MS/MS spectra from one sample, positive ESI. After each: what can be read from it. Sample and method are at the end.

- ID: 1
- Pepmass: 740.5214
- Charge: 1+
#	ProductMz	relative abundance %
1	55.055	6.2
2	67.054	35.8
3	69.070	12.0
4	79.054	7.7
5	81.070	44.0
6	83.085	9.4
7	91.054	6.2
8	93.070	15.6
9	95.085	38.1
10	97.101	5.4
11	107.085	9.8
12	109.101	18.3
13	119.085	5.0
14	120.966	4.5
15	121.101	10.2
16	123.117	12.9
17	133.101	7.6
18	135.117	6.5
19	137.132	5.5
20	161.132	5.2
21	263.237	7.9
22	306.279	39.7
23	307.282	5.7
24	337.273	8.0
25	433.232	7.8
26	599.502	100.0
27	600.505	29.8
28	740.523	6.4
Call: PE 36:4, C41H74NO8P, [M+H]+; phosphatidylethanolamine by its class-specific fragments. Retention 7.5 min.
Peak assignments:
55.055 C4H7+
67.054 C5H7+
69.070 C5H9+
79.054 C6H7+
81.070 C6H9+
83.085 C6H11+
91.054 C7H7+
93.070 C7H9+
95.085 C7H11+
97.101 C7H13+
107.085 C8H11+
109.101 C8H13+
119.085 C9H11+
123.117 C9H15+
133.101 C10H13+
135.117 C10H15+
137.132 C10H17+
161.132 C12H17+
263.237 C18H31O+
306.279 C20H36NO+
337.273 C21H37O3+
599.502 C39H67O4+
740.523 C41H75NO8P+ (precursor)

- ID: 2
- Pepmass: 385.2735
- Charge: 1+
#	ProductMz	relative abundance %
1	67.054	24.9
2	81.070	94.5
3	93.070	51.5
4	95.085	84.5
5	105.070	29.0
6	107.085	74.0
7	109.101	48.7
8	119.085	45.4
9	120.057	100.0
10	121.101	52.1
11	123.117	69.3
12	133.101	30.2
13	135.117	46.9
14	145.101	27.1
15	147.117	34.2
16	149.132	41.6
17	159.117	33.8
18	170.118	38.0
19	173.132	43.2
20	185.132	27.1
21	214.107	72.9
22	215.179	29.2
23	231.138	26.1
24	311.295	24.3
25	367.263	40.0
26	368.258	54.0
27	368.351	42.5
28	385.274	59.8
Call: Composition C25H37O3+; not identified further. Class: Prenol lipids. Confidence 1.00. Retention 7.5 min.
Peak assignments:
67.054 C5H7+
81.070 C6H9+
93.070 C7H9+
95.085 C7H11+
105.070 C8H9+
107.085 C8H11+
109.101 C8H13+
119.085 C9H11+
120.057 C8H8O+•
123.117 C9H15+
133.101 C10H13+
135.117 C10H15+
145.101 C11H13+
147.117 C11H15+
149.132 C11H17+
159.117 C12H15+
173.132 C13H17+
185.132 C14H17+
215.179 C16H23+
231.138 C15H19O2+
367.263 C25H35O2+
385.274 C25H37O3+ (precursor)

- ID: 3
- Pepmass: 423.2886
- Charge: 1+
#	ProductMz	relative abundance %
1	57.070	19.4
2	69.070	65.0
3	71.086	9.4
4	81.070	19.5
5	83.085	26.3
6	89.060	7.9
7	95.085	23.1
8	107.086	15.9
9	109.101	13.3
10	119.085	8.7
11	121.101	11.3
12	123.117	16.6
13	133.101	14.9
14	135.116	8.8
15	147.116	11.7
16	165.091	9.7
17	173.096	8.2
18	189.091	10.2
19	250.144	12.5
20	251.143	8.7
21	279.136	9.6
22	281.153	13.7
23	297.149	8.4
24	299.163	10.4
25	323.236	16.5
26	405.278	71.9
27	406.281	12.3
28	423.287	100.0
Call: Composition C28H39O3+; not identified further. Confidence 1.00. Retention 7.5 min.
Peak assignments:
57.070 C4H9+
69.070 C5H9+
71.086 C5H11+
81.070 C6H9+
83.085 C6H11+
95.085 C7H11+
107.086 C8H11+
109.101 C8H13+
119.085 C9H11+
123.117 C9H15+
133.101 C10H13+
135.116 C10H15+
147.116 C11H15+
165.091 C10H13O2+
173.096 C12H13O+
189.091 C12H13O2+
251.143 C18H19O+
281.153 C19H21O2+
297.149 C19H21O3+
299.163 C19H23O3+
323.236 C23H31O+
405.278 C28H37O2+
423.287 C28H39O3+ (precursor)

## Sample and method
Organism or sample type: Alternaria
Instrument: Q Exactive
Method: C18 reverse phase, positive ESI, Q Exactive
Time: 3 weeks
Extract: ethyl acetate
Material: fungal culture extract
Data set: Chemical and Genetic Fungal Diversity
Repository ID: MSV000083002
